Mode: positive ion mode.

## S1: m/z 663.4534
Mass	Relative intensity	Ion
251.047	195
264.272	220
327.080	402	C18H16O4P+
383.142	361	C22H24O4P+
439.209	341	C26H32O4P+
495.269	407	C30H40O4P+ (C12H24 lost)
551.330	441	C34H48O4P+ (C8H16 lost)
607.394	999	C38H56O4P+ (C4H8 lost)
608.398	208
663.455	693	C42H64O4P+ precursor
Which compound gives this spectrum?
Tentative: Tris(2,4-di-tert-butylphenyl)phosphate (C42H63O4P, [M+H]+), CC(C)(C)c1ccc(OP(=O)(Oc2ccc(C(C)(C)C)cc2C(C)(C)C)Oc2ccc(C(C)(C)C)cc2C(C)(C)C)c(C(C)(C)C)c1, or a close isomer. Class: Organic acids and derivatives / Organic phosphoric acids and derivatives. tR 9.1 min.

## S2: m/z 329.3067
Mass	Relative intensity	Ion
83.086	418	C6H11+
95.086	364	C7H11+
97.102	376	C7H13+
121.102	431	C9H13+
135.118	501	C10H15+ (C10H26O3 lost)
149.133	323	C11H17+ (C9H24O3 lost)
247.244	999	C18H31+ (C2H10O3 lost)
265.254	821	C18H33O+ (C2H8O2 lost)
266.258	334
311.297	493	C20H39O2+ (H2O lost)
Identity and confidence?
Level 3: related to FA 18:1 ethyl ester, with +H2O (+18.0106 Da). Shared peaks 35, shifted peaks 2. That gives C20H41O3+. Suggests water added: a hydrated form, or a less dehydrated ion of the same compound. The formula is firmer than the structure. tR 7.3 min.

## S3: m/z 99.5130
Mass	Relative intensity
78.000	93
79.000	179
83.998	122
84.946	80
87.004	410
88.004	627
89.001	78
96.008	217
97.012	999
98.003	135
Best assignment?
No confident match or formula. tR 6.3 min.

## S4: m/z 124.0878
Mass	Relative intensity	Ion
83.061	60	C4H7N2+ (C2H3N lost)
92.997	12
95.950	15
105.954	14
124.088	999	C6H10N3+ precursor
Which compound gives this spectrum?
Ion formula C6H10N3+; adduct and structure open. Estimated probability 0.98. tR 9.4 min.

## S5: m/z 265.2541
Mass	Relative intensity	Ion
81.070	212	C6H9+ (C12H24O lost)
83.085	167
95.086	364	C7H11+ (C11H22O lost)
109.101	197	C8H13+ (C10H20O lost)
121.102	299	C9H13+ (C9H20O lost)
135.118	256	C10H15+ (C8H18O lost)
149.134	160	C11H17+ (C7H16O lost)
247.245	625	C18H31+ (H2O lost)
248.247	151
265.255	999	C18H33O+ precursor
Best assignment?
Ion formula C18H33O+; adduct and structure open. Class: Fatty Acyls. Estimated probability 1.00. tR 7.0 min.

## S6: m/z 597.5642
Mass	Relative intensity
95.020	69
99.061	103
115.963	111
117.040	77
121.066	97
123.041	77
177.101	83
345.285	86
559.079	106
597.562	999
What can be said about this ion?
Not annotated. tR 7.9 min.

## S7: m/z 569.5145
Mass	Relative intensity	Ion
95.087	196	C7H11+
219.213	440	C16H27+
237.223	483	C16H29O+
247.244	283	C18H31+
255.235	468	C16H31O2+
265.255	999	C18H33O+
269.251	679	C17H33O2+
283.266	411	C18H35O2+
297.282	943	C19H37O2+
566.337	347
Which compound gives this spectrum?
Ion C35H69O5+, likely [M+H]+ of C35H68O5; structure open. Class: Fatty Acyls. Estimated probability 0.96. tR 9.8 min.

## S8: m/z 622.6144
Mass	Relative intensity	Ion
227.931	91
246.923	87
252.269	122	C17H34N+
264.271	999	C18H34N+
265.276	117
282.284	117
558.020	91
604.607	252	C40H78NO2+ (H2O lost)
605.609	168
606.621	81
What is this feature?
Fragments are those of a ceramide. Mass fits Cer 18:1;O2/22:0, C40H79NO3, as [M+H]+. Double-bond positions are not determined. tR 9.7 min.

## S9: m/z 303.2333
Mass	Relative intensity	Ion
81.071	129	C6H9+
105.069	128
121.102	126	C9H13+ (C11H18O2 lost)
133.102	186	C10H13+ (C10H18O2 lost)
135.117	144	C10H15+ (C10H16O2 lost)
147.118	107	C11H15+ (C9H16O2 lost)
161.133	129	C12H17+ (C8H14O2 lost)
175.151	107
221.155	122	C14H21O2+ (C6H10 lost)
303.234	999	C20H31O2+ precursor
Identity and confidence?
Ion formula C20H31O2+; adduct and structure open. Estimated probability 1.00. tR 6.4 min.

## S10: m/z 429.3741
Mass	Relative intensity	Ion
95.087	99	C7H11+
149.099	137
163.113	254	C11H15O+
164.083	70
165.092	923	C10H13O2+
191.105	87
205.124	199	C13H17O2+
373.311	85	C25H41O2+ (C4H8 lost)
427.302	86
429.376	999	C29H49O2+ precursor
What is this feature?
Ion formula C29H49O2+; adduct and structure open. Estimated probability 0.98. tR 9.6 min.
Ranked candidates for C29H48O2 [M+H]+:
- Cc1c(C)c2c(c(C)c1O)CCC(C)(C=CCC(C)CCCC(C)CCCC(C)C)O2 (26%)
- other (74%)

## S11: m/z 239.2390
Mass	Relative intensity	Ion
81.070	218	C6H9+ (C10H22O lost)
83.086	439	C6H11+ (C10H20O lost)
85.101	999	C6H13+ (C10H18O lost)
95.086	832	C7H11+ (C9H20O lost)
97.102	332	C7H13+ (C9H18O lost)
109.102	259	C8H13+ (C8H18O lost)
115.965	327
123.117	214	C9H15+ (C7H16O lost)
137.135	136
163.075	206
Which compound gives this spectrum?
Ion formula C16H31O+; adduct and structure open. Class: Fatty Acyls. May be an in-source fragment. Estimated probability 1.00. tR 7.3 min.

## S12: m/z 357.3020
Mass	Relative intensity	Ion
97.102	281	C7H13+
111.080	207	C7H11O+
111.117	216	C8H15+
121.104	228
135.118	275	C10H15+
153.131	328
247.244	644	C18H31+ (C3H10O4 lost)
265.256	999	C18H33O+ (C3H8O3 lost)
266.263	266
297.279	426	C19H37O2+ (C2H4O2 lost)
Which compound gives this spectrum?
Ion formula C21H41O4+; adduct and structure open. Estimated probability 1.00. tR 7.8 min.

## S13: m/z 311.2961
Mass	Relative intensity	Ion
81.070	314	C6H9+
83.086	269	C6H11+
95.086	305	C7H11+
97.102	506	C7H13+
111.117	306	C8H15+
121.102	350	C9H13+ (C11H26O2 lost)
135.117	406	C10H15+ (C10H24O2 lost)
149.134	360	C11H17+ (C9H22O2 lost)
247.244	999	C18H31+ (C2H8O2 lost)
265.255	774	C18H33O+ (C2H6O lost)
What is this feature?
Lipid FA 18:1 ethyl ester (C20H38O2, [M+H]+), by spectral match. Double-bond position and branching are not determined. tR 7.3 min.

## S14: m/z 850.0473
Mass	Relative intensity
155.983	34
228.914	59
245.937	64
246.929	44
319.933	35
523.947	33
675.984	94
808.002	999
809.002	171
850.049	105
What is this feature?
No confident match or formula. tR 8.2 min.

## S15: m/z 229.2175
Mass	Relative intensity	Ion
83.086	232	C6H11+ (C8H18O2 lost)
85.101	506	C6H13+ (C8H16O2 lost)
87.044	248	C4H7O2+ (C10H22 lost)
89.060	189
97.065	255	C6H9O+ (C8H20O lost)
97.103	200	C7H13+ (C7H16O2 lost)
103.075	310	C5H11O2+ (C9H18 lost)
117.092	212	C6H13O2+ (C8H16 lost)
131.108	220	C7H15O2+ (C7H14 lost)
229.219	999	C14H29O2+ precursor
What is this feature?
Ion formula C14H29O2+; adduct and structure open. Class: Fatty Acyls. Estimated probability 1.00. tR 6.5 min.

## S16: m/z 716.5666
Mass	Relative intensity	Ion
252.270	247	C17H34N+
264.270	999	C18H34N+
265.272	295
518.494	767
519.502	162
520.504	171	C38H64+•
536.505	670	C34H66NO3+ (C6H12O6 lost)
537.517	127
558.360	129
698.557	590	C40H76NO8+ (H2O lost)
What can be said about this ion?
Level 3: C40H77NO9 | [M+H]+ | HexCer 34:1;O3 or isomer. (hexosylceramide). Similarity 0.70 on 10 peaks. tR 8.6 min.

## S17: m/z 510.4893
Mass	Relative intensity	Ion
190.905	156
236.238	999	C16H30N+
254.248	170	C16H32NO+
264.273	646
265.276	167
282.281	190	C18H36NO+
312.264	142
462.464	167
492.479	390	C32H62NO2+ (H2O lost)
493.483	206
What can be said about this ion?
Level 3: Cer 32:1;O2 | C32H63NO3 | [M+H]+. Only the total of carbons and double bonds is known. tR 9.3 min.

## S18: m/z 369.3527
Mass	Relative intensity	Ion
81.070	170	C6H9+
91.055	175	C7H7+
95.086	178	C7H11+
109.101	320	C8H13+
119.087	264	C9H11+
135.119	187	C10H15+
147.117	491	C11H15+
149.134	178	C11H17+
161.134	489	C12H17+
369.354	999	C27H45+ precursor
What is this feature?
Ion formula C27H45+; adduct and structure open. Class: Steroids and steroid derivatives. Estimated probability 0.99. tR 9.5 min.

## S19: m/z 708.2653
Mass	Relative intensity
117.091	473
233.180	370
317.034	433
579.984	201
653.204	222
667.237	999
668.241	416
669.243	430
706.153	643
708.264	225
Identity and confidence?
No confident match or formula. tR 9.4 min.

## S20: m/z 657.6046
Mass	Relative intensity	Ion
83.086	60	C6H11+
97.102	70	C7H13+
121.100	56
135.118	52	C10H15+
149.134	78	C11H17+
163.149	48	C12H19+
247.249	117
265.255	99	C18H33O+
311.298	999	C20H39O2+
312.301	131
What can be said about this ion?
Ion formula C40H81O6+; adduct and structure open. Class: Fatty Acyls. Estimated probability 0.99. tR 7.3 min.

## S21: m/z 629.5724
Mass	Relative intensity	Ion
83.086	40
97.102	50	C7H13+
111.117	42	C8H15+
121.102	43	C9H13+
135.118	60	C10H15+
247.244	134	C18H31+
265.254	261	C18H33O+
266.258	46
297.281	999	C19H37O2+
298.285	191
Identity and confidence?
Ion formula C38H77O6+; adduct and structure open. Class: Fatty Acyls. Estimated probability 0.99. tR 7.0 min.

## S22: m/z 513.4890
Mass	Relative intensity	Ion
81.069	245	C6H9+
83.084	206
85.102	275	C6H13+
95.086	514	C7H11+
103.076	130	C5H11O2+
109.102	260	C8H13+
137.134	150	C10H17+
239.237	988	C16H31O+
257.250	999	C16H33O2+
275.260	427	C16H35O3+
Annotation?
Ion formula C32H65O4+; adduct and structure open. Estimated probability 1.00. tR 7.3 min.

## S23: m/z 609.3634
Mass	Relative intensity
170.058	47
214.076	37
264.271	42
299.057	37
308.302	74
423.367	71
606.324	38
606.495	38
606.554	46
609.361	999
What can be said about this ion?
No annotation. tR 9.2 min.

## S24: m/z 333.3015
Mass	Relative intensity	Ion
85.102	305	C6H13+
89.061	999
95.088	103
99.117	552	C7H15+
105.033	105
133.088	286
151.098	816	C6H15O4+ (C13H26 lost)
184.220	108
240.277	133
313.295	219
Which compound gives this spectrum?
Ion C19H41O4+, likely [M+H]+ of C19H40O4; structure open. Class: Organooxygen compounds. Estimated probability 0.96. tR 6.3 min.
Ranked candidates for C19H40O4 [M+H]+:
- 2-[2-(2-tridecoxyethoxy)ethoxy]ethanol, CCCCCCCCCCCCCOCCOCCOCCO (43%)
- 2-[2-[2-(2-pentyloctoxy)ethoxy]ethoxy]ethanol, CCCCCCC(CCCCC)COCCOCCOCCO (5%)
- other (52%)

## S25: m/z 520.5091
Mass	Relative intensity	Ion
147.068	64
223.068	111
225.043	145
252.268	103
264.271	999	C18H34N+
265.274	156
299.064	176
300.062	70
344.978	95
520.510	175	C34H66NO2+ precursor
Best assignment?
Ion formula probably C34H66NO2+. Class: Sphingolipids. Estimated probability 0.80. tR 9.9 min.

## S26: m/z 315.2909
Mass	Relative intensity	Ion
81.071	301	C6H9+
83.086	391	C6H11+
95.086	300	C7H11+
97.102	299	C7H13+
121.102	315	C9H13+ (C10H26O3 lost)
135.117	336	C10H15+ (C9H24O3 lost)
149.134	266	C11H17+ (C8H22O3 lost)
247.244	999	C18H31+ (CH8O3 lost)
265.255	931	C18H33O+ (CH6O2 lost)
297.281	309	C19H37O2+ (H2O lost)
Best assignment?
Ion C19H39O3+, likely [M+H]+ of C19H38O3; structure open. Class: Fatty Acyls. Estimated probability 0.96. tR 7.0 min.

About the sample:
Sample origin: Homo sapiens
Mass spectrometer: maXis
Recent antibiotic use: <1 week
Material: stool
Clinical group: rotavirus vaccine responder
Extract: ethanol extraction
Dataset: CMI - UVA Fecal Metabolomics 10.11.2018
Repository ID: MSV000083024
